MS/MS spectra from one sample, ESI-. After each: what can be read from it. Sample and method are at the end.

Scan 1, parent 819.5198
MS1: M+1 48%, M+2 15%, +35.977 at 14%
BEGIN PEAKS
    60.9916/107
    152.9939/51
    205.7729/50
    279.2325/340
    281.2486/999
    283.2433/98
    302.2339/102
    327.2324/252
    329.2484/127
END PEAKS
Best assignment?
C46H76O10P-; most likely C46H77O10P as [M-H]-. No structure assigned. Class: Glycerophospholipids. Eluted at 8.3 min.
Peaks:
281.2486 = C18H33O2-
283.2433 = C21H31-
327.2324 = C15H36O5P-
329.2484 = C22H33O2-

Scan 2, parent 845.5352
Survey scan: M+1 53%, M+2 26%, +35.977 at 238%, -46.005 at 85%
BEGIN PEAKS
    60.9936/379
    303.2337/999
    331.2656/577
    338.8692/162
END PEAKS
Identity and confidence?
The ion is C48H78O10P-. Class: Glycerophospholipids. Eluted at 8.4 min.
Peaks:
60.9936 = CHO3-
303.2337 = C20H31O2-
331.2656 = C22H35O2-

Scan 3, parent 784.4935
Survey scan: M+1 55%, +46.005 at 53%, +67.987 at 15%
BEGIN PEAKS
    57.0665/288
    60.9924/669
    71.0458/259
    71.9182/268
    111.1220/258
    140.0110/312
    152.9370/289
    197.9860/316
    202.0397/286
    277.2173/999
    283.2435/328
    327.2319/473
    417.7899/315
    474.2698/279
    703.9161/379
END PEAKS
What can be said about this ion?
Fragments are those of a phosphatidylethanolamine. Mass fits PE 18:3_22:6, C45H72NO8P, as [M-H]-. Eluted at 8.5 min.
Peaks:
60.9924 = CHO3-
140.0110 = C6H4O4-•
277.2173 = C18H29O2-
283.2435 = C21H31-
327.2319 = C15H36O5P-

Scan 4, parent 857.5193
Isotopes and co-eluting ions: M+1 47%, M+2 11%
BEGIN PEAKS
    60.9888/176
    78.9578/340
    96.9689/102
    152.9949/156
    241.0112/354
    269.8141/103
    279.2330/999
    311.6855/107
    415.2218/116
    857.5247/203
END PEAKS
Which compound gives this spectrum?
[M-H]- of PI 18:2_18:2, C45H79O13P (rule-based lipid annotation). Double-bond positions are not determined. Eluted at 8.5 min.
Peaks:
279.2330 = C18H31O2-
857.5247 = C45H78O13P- (precursor)

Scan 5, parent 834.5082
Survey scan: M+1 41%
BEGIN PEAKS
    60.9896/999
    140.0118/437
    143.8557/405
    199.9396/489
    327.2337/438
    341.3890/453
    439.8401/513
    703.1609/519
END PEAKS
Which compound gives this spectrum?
PE 22:6_22:6, C49H74NO8P, [M-H]-; phosphatidylethanolamine by its class-specific fragments. Eluted at 8.5 min.
Peaks:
140.0118 = C2H7NO4P-
327.2337 = C22H31O2-

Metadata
Species: Mus musculus
Mass spectrometer: Thermo Q Exactive HF-X Orbitrap
Study design: Mice carrying the p53 K316P mutation, which shifts p53 toward the cytoplasm, show higher liver lipid levels. Liver lipidomics compared four wild type and four K316P mutant mice to probe the mechanism.
Method: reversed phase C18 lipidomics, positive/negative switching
Strain: C57BL/6J
Material: liver
Extract: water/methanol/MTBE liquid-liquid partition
Genotype: wild type
Data set: p53 K316P mutation results in increased liver triglyceride levels and increased rates of de novo lipogenesis.
